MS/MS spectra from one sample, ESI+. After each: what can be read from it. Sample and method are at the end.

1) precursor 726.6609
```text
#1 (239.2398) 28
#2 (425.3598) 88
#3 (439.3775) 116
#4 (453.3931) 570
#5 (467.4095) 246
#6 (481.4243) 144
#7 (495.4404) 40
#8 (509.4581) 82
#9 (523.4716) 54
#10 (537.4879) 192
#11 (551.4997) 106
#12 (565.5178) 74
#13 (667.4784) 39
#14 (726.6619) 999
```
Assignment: [M+NH4]+ of TG 41:0, C44H84O6 (rule-based lipid annotation). Observed at 579 s.
Fragment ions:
  425.3598: C26H49O4+
  439.3775: C27H51O4+
  453.3931: C28H53O4+
  467.4095: C29H55O4+
  481.4243: C30H57O4+
  495.4404: C31H59O4+
  509.4581: C32H61O4+
  523.4716: C33H63O4+
  537.4879: C34H65O4+
  551.4997: C35H67O4+
  565.5178: C36H69O4+
  726.6619: C44H88NO6+ precursor

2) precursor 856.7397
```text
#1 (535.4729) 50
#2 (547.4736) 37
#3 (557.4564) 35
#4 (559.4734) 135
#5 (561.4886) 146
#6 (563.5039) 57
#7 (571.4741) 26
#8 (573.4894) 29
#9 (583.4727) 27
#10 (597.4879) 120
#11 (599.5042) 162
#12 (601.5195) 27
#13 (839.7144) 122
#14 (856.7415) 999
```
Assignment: The ion is C54H98NO6+. Likely class: Glycerolipids. Observed at 596 s.
Fragment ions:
  547.4736: C35H63O4+
  557.4564: C36H61O4+
  559.4734: C36H63O4+
  561.4886: C36H65O4+
  563.5039: C36H67O4+
  571.4741: C37H63O4+
  573.4894: C37H65O4+
  583.4727: C38H63O4+
  597.4879: C39H65O4+
  599.5042: C39H67O4+
  601.5195: C39H69O4+
  839.7144: C54H95O6+
  856.7415: C54H98NO6+ precursor

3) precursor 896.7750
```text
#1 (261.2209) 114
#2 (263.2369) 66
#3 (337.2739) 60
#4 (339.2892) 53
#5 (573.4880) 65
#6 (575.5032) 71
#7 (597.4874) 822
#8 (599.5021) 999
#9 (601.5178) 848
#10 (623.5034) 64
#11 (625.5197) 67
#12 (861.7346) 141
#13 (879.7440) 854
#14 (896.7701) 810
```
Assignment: Lipid: TG 54:6 (C57H98O6, [M+NH4]+). Only the total of carbons and double bonds is known. Observed at 603 s.
Fragment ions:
  261.2209: C18H29O+
  263.2369: C18H31O+
  337.2739: C21H37O3+
  339.2892: C21H39O3+
  573.4880: C37H65O4+
  575.5032: C37H67O4+
  597.4874: C39H65O4+
  599.5021: C39H67O4+
  601.5178: C39H69O4+
  623.5034: C41H67O4+
  625.5197: C41H69O4+
  861.7346: C57H97O5+
  879.7440: C57H99O6+
  896.7701: C57H102NO6+ precursor

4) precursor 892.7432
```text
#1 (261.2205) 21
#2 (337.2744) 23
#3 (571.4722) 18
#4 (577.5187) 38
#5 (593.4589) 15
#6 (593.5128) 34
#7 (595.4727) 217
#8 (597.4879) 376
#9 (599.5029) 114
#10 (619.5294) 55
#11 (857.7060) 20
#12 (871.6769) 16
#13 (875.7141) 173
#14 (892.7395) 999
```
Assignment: Lipid: TG 54:8 (C57H94O6, [M+NH4]+). Observed at 581 s.
Fragment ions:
  261.2205: C18H29O+
  337.2744: C21H37O3+
  571.4722: C37H63O4+
  577.5187: C37H69O4+
  593.5128: C37H69O5+
  595.4727: C39H63O4+
  597.4879: C39H65O4+
  599.5029: C39H67O4+
  619.5294: C39H71O5+
  875.7141: C57H95O6+
  892.7395: C57H98NO6+ precursor

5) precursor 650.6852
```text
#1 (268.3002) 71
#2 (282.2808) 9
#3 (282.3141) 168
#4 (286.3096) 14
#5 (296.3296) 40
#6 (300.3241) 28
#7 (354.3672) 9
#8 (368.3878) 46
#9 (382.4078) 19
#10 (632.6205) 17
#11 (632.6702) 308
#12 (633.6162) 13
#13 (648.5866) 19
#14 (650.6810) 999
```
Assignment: Ion C43H88NO2+, likely [M+H]+ of C43H87NO2; structure open. Likely class: Sphingolipids. Observed at 567 s.
Fragment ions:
  268.3002: C18H38N+
  282.3141: C19H40N+
  286.3096: C18H40NO+
  296.3296: C20H42N+
  300.3241: C19H42NO+
  368.3878: C24H50NO+
  632.6702: C43H86NO+
  650.6810: C43H88NO2+ precursor
Candidates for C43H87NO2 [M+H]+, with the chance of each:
  CCCCCCCCCCCCCCCCCCCCCCCC(=O)NC(CC)C(O)CCCCCCCCCCCCCCC (in silico): 0.08
  CCCCCCCCCCCCCCCCCCCCCCCC(=O)NC(C)C(O)CCCCCCCCCCCCCCCC (in silico): 0.07
  something else: 0.85

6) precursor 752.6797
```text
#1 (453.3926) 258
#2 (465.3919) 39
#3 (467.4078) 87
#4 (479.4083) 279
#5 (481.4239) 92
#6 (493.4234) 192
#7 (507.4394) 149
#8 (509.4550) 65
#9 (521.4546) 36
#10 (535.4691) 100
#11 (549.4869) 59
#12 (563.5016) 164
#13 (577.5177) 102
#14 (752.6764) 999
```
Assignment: Lipid: TG 43:1 (C46H86O6, [M+NH4]+). Sum composition; the individual chains are not resolved. Observed at 579 s.
Fragment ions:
  453.3926: C28H53O4+
  465.3919: C29H53O4+
  467.4078: C29H55O4+
  479.4083: C30H55O4+
  481.4239: C30H57O4+
  493.4234: C31H57O4+
  507.4394: C32H59O4+
  509.4550: C32H61O4+
  521.4546: C33H61O4+
  535.4691: C34H63O4+
  549.4869: C35H65O4+
  563.5016: C36H67O4+
  577.5177: C37H69O4+
  752.6764: C46H90NO6+ precursor

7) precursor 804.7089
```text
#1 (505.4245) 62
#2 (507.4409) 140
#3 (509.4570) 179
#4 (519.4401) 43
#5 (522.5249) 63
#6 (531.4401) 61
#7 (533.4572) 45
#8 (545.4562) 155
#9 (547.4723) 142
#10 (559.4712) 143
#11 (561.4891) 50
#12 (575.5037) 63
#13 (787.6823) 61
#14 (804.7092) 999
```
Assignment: The ion is C50H94NO6+. Likely class: Glycerolipids. Observed at 587 s.
Fragment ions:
  505.4245: C32H57O4+
  507.4409: C32H59O4+
  509.4570: C32H61O4+
  519.4401: C33H59O4+
  522.5249: C34H68NO2+
  531.4401: C34H59O4+
  533.4572: C34H61O4+
  545.4562: C35H61O4+
  547.4723: C35H63O4+
  559.4712: C36H63O4+
  561.4891: C36H65O4+
  575.5037: C37H67O4+
  787.6823: C50H91O6+
  804.7092: C50H94NO6+ precursor

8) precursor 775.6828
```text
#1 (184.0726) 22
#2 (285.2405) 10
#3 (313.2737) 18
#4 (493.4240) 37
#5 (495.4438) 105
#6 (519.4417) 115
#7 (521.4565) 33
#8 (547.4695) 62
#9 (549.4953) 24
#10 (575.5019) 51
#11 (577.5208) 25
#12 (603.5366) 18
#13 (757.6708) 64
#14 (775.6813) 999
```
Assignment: Ion C49H91O6+, likely [M+H]+ of C49H90O6; structure open. Likely class: Glycerolipids. Observed at 593 s.
Fragment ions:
  184.0726: C9H12O4+•
  285.2405: C17H33O3+
  313.2737: C19H37O3+
  493.4240: C31H57O4+
  519.4417: C33H59O4+
  521.4565: C33H61O4+
  547.4695: C35H63O4+
  575.5019: C37H67O4+
  577.5208: C37H69O4+
  603.5366: C39H71O4+
  757.6708: C49H89O5+
  775.6813: C49H91O6+ precursor

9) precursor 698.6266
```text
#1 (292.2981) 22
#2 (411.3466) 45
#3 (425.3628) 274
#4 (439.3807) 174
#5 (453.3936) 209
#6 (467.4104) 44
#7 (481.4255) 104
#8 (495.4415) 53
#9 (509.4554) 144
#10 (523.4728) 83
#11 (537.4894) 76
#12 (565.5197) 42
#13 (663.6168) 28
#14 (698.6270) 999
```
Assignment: Ion C42H84NO6+, likely [M+NH4]+ of C42H80O6; structure open. Likely class: Glycerolipids. Observed at 557 s.
Fragment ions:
  292.2981: C20H38N+
  411.3466: C25H47O4+
  425.3628: C26H49O4+
  453.3936: C28H53O4+
  467.4104: C29H55O4+
  481.4255: C30H57O4+
  495.4415: C31H59O4+
  509.4554: C32H61O4+
  523.4728: C33H63O4+
  537.4894: C34H65O4+
  698.6270: C42H84NO6+ precursor

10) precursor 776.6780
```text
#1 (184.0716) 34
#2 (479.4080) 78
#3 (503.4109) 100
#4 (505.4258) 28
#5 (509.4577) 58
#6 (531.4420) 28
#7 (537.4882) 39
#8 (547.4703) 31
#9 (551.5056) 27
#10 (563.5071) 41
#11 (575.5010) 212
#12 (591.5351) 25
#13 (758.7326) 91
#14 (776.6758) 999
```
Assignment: triacylglycerol; TG 45:3; C48H86O6; [M+NH4]+. Only the total of carbons and double bonds is known. Observed at 577 s.
Fragment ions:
  479.4080: C30H55O4+
  503.4109: C32H55O4+
  505.4258: C32H57O4+
  509.4577: C32H61O4+
  531.4420: C34H59O4+
  537.4882: C34H65O4+
  547.4703: C35H63O4+
  551.5056: C35H67O4+
  575.5010: C37H67O4+
  591.5351: C38H71O4+
  776.6758: C48H90NO6+ precursor

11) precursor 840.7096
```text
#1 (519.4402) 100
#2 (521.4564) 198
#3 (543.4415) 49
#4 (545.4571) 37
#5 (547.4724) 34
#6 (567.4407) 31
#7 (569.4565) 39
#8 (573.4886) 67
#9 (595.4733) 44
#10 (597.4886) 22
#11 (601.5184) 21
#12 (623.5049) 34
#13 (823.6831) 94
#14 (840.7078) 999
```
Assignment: Lipid: TG 50:6 (C53H90O6, [M+NH4]+). Observed at 578 s.
Fragment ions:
  519.4402: C33H59O4+
  521.4564: C33H61O4+
  543.4415: C35H59O4+
  545.4571: C35H61O4+
  547.4724: C35H63O4+
  567.4407: C37H59O4+
  569.4565: C37H61O4+
  573.4886: C37H65O4+
  595.4733: C39H63O4+
  597.4886: C39H65O4+
  601.5184: C39H69O4+
  623.5049: C41H67O4+
  823.6831: C53H91O6+
  840.7078: C53H94NO6+ precursor

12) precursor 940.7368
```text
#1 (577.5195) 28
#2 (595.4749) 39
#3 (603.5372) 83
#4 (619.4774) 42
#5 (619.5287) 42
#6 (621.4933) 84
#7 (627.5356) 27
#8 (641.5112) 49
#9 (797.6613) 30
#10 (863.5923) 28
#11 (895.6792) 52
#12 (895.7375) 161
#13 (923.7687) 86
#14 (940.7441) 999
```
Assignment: The ion is best explained as C61H98NO6+. Observed at 576 s.
Fragment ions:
  577.5195: C37H69O4+
  619.5287: C39H71O5+
  621.4933: C37H67NO6+•
  641.5112: C41H69O5+
  895.6792: C59H91O6+
  895.7375: C60H97NO4+•
  940.7441: C61H98NO6+ precursor

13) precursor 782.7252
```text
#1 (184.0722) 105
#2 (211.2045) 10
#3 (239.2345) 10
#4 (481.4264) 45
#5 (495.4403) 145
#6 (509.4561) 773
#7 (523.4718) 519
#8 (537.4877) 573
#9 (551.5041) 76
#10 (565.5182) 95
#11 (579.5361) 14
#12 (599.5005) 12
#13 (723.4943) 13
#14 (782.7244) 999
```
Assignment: Lipid: TG 45:0 (C48H92O6, [M+NH4]+). Observed at 610 s.
Fragment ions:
  481.4264: C30H57O4+
  495.4403: C31H59O4+
  509.4561: C32H61O4+
  523.4718: C33H63O4+
  537.4877: C34H65O4+
  551.5041: C35H67O4+
  565.5182: C36H69O4+
  782.7244: C48H96NO6+ precursor

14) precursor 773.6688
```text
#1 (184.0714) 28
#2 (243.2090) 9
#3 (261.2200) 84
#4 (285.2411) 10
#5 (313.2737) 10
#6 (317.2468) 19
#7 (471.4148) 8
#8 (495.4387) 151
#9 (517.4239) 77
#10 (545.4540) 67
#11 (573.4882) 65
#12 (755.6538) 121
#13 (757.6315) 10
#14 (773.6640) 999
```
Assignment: Ion C49H89O6+, likely [M+H]+ of C49H88O6; structure open. Likely class: Glycerolipids. Observed at 580 s.
Fragment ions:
  184.0714: C9H12O4+•
  243.2090: C18H27+
  261.2200: C18H29O+
  285.2411: C17H33O3+
  313.2737: C19H37O3+
  317.2468: C21H33O2+
  471.4148: C32H55O2+
  495.4387: C31H59O4+
  517.4239: C33H57O4+
  545.4540: C35H61O4+
  573.4882: C37H65O4+
  755.6538: C49H87O5+
  757.6315: C48H85O6+
  773.6640: C49H89O6+ precursor

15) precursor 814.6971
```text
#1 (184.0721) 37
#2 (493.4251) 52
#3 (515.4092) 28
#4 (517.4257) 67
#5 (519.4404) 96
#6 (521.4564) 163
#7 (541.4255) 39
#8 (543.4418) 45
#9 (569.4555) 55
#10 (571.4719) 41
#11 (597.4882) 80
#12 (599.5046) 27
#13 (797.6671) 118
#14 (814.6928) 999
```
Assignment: [M+NH4]+ of TG 48:5, C51H88O6 (rule-based lipid annotation). Sum composition; the individual chains are not resolved. Observed at 570 s.
Fragment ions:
  493.4251: C31H57O4+
  515.4092: C33H55O4+
  517.4257: C33H57O4+
  519.4404: C33H59O4+
  521.4564: C33H61O4+
  541.4255: C35H57O4+
  543.4418: C35H59O4+
  569.4555: C37H61O4+
  571.4719: C37H63O4+
  597.4882: C39H65O4+
  599.5046: C39H67O4+
  797.6671: C51H89O6+
  814.6928: C51H92NO6+ precursor

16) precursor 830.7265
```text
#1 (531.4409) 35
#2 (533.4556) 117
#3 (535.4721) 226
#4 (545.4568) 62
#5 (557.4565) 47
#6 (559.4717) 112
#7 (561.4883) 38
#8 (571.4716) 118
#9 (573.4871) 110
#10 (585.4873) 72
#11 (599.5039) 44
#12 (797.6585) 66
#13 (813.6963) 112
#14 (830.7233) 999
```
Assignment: Lipid: TG 49:4 (C52H92O6, [M+NH4]+). Observed at 590 s.
Fragment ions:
  531.4409: C34H59O4+
  533.4556: C34H61O4+
  535.4721: C34H63O4+
  545.4568: C35H61O4+
  557.4565: C36H61O4+
  559.4717: C36H63O4+
  561.4883: C36H65O4+
  571.4716: C37H63O4+
  573.4871: C37H65O4+
  585.4873: C38H65O4+
  599.5039: C39H67O4+
  813.6963: C52H93O6+
  830.7233: C52H96NO6+ precursor

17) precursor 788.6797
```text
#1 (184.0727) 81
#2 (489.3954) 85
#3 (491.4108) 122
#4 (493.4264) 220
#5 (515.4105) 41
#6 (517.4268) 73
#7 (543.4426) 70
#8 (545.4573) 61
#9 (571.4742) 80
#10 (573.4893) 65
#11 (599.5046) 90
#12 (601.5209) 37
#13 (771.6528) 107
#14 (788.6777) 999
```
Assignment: Level 3: TG 46:4 | C49H86O6 | [M+NH4]+. Observed at 564 s.
Fragment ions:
  489.3954: C31H53O4+
  491.4108: C31H55O4+
  493.4264: C31H57O4+
  515.4105: C33H55O4+
  517.4268: C33H57O4+
  543.4426: C35H59O4+
  545.4573: C35H61O4+
  571.4742: C37H63O4+
  573.4893: C37H65O4+
  599.5046: C39H67O4+
  601.5209: C39H69O4+
  771.6528: C49H87O6+
  788.6777: C49H90NO6+ precursor

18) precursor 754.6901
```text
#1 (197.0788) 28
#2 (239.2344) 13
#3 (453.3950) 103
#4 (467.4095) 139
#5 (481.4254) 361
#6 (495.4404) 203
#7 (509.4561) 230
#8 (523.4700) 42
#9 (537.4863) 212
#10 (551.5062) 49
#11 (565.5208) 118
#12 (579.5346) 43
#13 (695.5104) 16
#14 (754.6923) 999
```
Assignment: Lipid: TG 43:0 (C46H88O6, [M+NH4]+). Observed at 597 s.
Fragment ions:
  197.0788: C10H13O4+
  453.3950: C28H53O4+
  467.4095: C29H55O4+
  481.4254: C30H57O4+
  495.4404: C31H59O4+
  509.4561: C32H61O4+
  523.4700: C33H63O4+
  537.4863: C34H65O4+
  565.5208: C36H69O4+
  579.5346: C37H71O4+
  754.6923: C46H92NO6+ precursor

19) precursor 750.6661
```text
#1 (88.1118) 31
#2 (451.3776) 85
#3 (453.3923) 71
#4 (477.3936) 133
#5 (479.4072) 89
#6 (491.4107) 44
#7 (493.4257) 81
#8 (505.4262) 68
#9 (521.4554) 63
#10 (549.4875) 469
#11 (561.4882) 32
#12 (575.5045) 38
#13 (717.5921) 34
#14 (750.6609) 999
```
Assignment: Lipid: TG 43:2 (C46H84O6, [M+NH4]+). Observed at 567 s.
Fragment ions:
  88.1118: C5H14N+
  451.3776: C28H51O4+
  453.3923: C28H53O4+
  477.3936: C30H53O4+
  479.4072: C30H55O4+
  491.4107: C31H55O4+
  493.4257: C31H57O4+
  505.4262: C32H57O4+
  521.4554: C33H61O4+
  549.4875: C35H65O4+
  561.4882: C36H65O4+
  575.5045: C37H67O4+
  750.6609: C46H88NO6+ precursor

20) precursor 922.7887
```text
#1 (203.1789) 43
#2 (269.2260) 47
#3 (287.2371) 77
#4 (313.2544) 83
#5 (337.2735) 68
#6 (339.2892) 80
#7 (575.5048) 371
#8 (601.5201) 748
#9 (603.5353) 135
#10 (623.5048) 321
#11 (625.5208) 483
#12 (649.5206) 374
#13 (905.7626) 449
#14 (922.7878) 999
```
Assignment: The ion is C59H104NO6+. Likely class: Glycerolipids. Observed at 611 s.
Fragment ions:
  203.1789: C15H23+
  269.2260: C20H29+
  287.2371: C20H31O+
  337.2735: C21H37O3+
  339.2892: C21H39O3+
  623.5048: C41H67O4+
  625.5208: C41H69O4+
  649.5206: C43H69O4+
  905.7626: C59H101O6+
  922.7878: C59H104NO6+ precursor

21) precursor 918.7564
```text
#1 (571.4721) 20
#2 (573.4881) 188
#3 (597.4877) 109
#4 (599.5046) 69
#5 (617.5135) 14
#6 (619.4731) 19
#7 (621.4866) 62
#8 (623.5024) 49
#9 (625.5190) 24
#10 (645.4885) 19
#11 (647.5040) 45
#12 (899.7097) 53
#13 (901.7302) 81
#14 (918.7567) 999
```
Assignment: The ion is C59H100NO6+. Likely class: Glycerolipids. Observed at 591 s.
Fragment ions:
  571.4721: C37H63O4+
  573.4881: C37H65O4+
  597.4877: C39H65O4+
  617.5135: C39H69O5+
  619.4731: C41H63O4+
  621.4866: C41H65O4+
  623.5024: C41H67O4+
  625.5190: C41H69O4+
  645.4885: C43H65O4+
  647.5040: C43H67O4+
  901.7302: C59H97O6+
  918.7567: C59H100NO6+ precursor

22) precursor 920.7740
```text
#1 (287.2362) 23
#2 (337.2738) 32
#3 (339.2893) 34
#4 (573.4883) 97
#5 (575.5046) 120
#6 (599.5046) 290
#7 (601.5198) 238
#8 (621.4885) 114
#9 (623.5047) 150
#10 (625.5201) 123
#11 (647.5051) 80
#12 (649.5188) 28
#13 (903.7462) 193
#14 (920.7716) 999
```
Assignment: The ion is C59H102NO6+. Likely class: Glycerolipids. Observed at 601 s.
Fragment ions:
  287.2362: C20H31O+
  337.2738: C21H37O3+
  339.2893: C21H39O3+
  573.4883: C37H65O4+
  621.4885: C41H65O4+
  623.5047: C41H67O4+
  625.5201: C41H69O4+
  647.5051: C43H67O4+
  649.5188: C43H69O4+
  903.7462: C59H99O6+
  920.7716: C59H102NO6+ precursor

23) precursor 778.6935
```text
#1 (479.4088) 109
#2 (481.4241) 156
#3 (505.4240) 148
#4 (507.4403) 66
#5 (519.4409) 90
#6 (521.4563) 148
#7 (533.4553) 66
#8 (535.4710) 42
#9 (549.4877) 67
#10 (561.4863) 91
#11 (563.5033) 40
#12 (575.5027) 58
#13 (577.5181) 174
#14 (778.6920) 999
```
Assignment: The ion is C48H92NO6+. Likely class: Glycerolipids. Observed at 585 s.
Fragment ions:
  479.4088: C30H55O4+
  481.4241: C30H57O4+
  505.4240: C32H57O4+
  507.4403: C32H59O4+
  519.4409: C33H59O4+
  521.4563: C33H61O4+
  533.4553: C34H61O4+
  535.4710: C34H63O4+
  549.4877: C35H65O4+
  561.4863: C36H65O4+
  563.5033: C36H67O4+
  575.5027: C37H67O4+
  577.5181: C37H69O4+
  778.6920: C48H92NO6+ precursor

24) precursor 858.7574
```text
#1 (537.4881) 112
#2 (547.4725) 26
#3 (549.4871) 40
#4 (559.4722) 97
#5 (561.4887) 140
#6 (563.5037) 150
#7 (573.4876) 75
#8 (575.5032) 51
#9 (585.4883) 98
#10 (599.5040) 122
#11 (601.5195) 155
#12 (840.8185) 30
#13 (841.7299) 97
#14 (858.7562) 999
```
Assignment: Lipid: TG 51:4 (C54H96O6, [M+NH4]+). Observed at 609 s.
Fragment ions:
  537.4881: C34H65O4+
  547.4725: C35H63O4+
  549.4871: C35H65O4+
  559.4722: C36H63O4+
  561.4887: C36H65O4+
  563.5037: C36H67O4+
  573.4876: C37H65O4+
  575.5032: C37H67O4+
  585.4883: C38H65O4+
  599.5040: C39H67O4+
  601.5195: C39H69O4+
  841.7299: C54H97O6+
  858.7562: C54H100NO6+ precursor

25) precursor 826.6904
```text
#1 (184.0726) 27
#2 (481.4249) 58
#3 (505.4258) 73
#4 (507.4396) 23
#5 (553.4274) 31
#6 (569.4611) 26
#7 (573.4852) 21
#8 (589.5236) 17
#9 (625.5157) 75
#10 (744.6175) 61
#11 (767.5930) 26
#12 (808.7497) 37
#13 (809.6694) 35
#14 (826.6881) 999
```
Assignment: Level 4: C52H92NO6+. Observed at 572 s.
Fragment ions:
  184.0726: C9H12O4+•
  481.4249: C30H57O4+
  505.4258: C32H57O4+
  507.4396: C32H59O4+
  553.4274: C36H57O4+
  573.4852: C37H65O4+
  625.5157: C41H69O4+
  826.6881: C52H92NO6+ precursor

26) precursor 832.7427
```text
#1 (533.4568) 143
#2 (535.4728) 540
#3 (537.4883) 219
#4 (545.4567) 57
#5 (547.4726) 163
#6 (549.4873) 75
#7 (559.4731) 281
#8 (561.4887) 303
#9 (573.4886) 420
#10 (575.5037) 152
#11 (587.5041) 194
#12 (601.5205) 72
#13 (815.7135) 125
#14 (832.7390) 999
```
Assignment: triacylglycerol; TG 49:3; C52H94O6; [M+NH4]+. Observed at 602 s.
Fragment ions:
  533.4568: C34H61O4+
  535.4728: C34H63O4+
  537.4883: C34H65O4+
  545.4567: C35H61O4+
  547.4726: C35H63O4+
  549.4873: C35H65O4+
  559.4731: C36H63O4+
  561.4887: C36H65O4+
  573.4886: C37H65O4+
  575.5037: C37H67O4+
  587.5041: C38H67O4+
  601.5205: C39H69O4+
  815.7135: C52H95O6+
  832.7390: C52H98NO6+ precursor

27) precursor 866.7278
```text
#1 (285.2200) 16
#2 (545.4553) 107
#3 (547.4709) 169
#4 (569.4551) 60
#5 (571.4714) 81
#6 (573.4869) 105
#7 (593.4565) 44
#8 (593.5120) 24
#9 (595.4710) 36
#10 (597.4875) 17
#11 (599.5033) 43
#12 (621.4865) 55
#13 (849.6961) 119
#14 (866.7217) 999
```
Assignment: [M+NH4]+ of TG 52:7, C55H92O6 (rule-based lipid annotation). Observed at 580 s.
Fragment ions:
  285.2200: C20H29O+
  545.4553: C35H61O4+
  547.4709: C35H63O4+
  569.4551: C37H61O4+
  571.4714: C37H63O4+
  573.4869: C37H65O4+
  593.4565: C39H61O4+
  593.5120: C37H69O5+
  595.4710: C39H63O4+
  597.4875: C39H65O4+
  599.5033: C39H67O4+
  621.4865: C41H65O4+
  849.6961: C55H93O6+
  866.7217: C55H96NO6+ precursor

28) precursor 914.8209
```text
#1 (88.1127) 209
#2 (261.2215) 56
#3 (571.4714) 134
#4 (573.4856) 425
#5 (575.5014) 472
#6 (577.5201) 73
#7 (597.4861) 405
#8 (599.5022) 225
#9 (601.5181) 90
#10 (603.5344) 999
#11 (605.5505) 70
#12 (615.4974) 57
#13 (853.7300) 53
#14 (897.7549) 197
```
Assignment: The ion is C58H108NO6+. Likely class: Glycerolipids. Observed at 601 s.
Fragment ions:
  261.2215: C18H29O+
  571.4714: C37H63O4+
  573.4856: C37H65O4+
  575.5014: C37H67O4+
  577.5201: C37H69O4+
  599.5022: C39H67O4+
  601.5181: C39H69O4+
  603.5344: C39H71O4+
  605.5505: C39H73O4+
  615.4974: C39H67O5+

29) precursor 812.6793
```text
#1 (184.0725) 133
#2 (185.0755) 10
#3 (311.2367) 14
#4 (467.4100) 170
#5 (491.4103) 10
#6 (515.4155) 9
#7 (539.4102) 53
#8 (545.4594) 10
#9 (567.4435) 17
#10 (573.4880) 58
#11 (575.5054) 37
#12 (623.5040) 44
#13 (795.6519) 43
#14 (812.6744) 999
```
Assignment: Level 4: C51H90NO6+. Observed at 565 s.
Fragment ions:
  184.0725: C9H12O4+•
  311.2367: C22H31O+
  467.4100: C29H55O4+
  539.4102: C35H55O4+
  573.4880: C37H65O4+
  623.5040: C41H67O4+
  795.6519: C51H87O6+
  812.6744: C51H90NO6+ precursor

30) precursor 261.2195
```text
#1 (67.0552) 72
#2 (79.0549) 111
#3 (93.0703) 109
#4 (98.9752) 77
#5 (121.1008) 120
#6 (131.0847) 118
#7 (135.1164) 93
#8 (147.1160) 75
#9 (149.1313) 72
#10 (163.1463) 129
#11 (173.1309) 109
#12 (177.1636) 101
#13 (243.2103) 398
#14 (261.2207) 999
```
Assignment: The ion is C18H29O+. Observed at 599 s.
Fragment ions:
  67.0552: C5H7+
  79.0549: C6H7+
  93.0703: C7H9+
  121.1008: C9H13+
  131.0847: C10H11+
  135.1164: C10H15+
  147.1160: C11H15+
  149.1313: C11H17+
  173.1309: C13H17+
  177.1636: C13H21+
  243.2103: C18H27+
  261.2207: C18H29O+ precursor

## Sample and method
Organism: Homo sapiens
Preparation in this study: Serum lipid extraction.
This injection: material: serum; method: LC-QTOF positive mode; clinical group: benign multiple sclerosis
Dataset: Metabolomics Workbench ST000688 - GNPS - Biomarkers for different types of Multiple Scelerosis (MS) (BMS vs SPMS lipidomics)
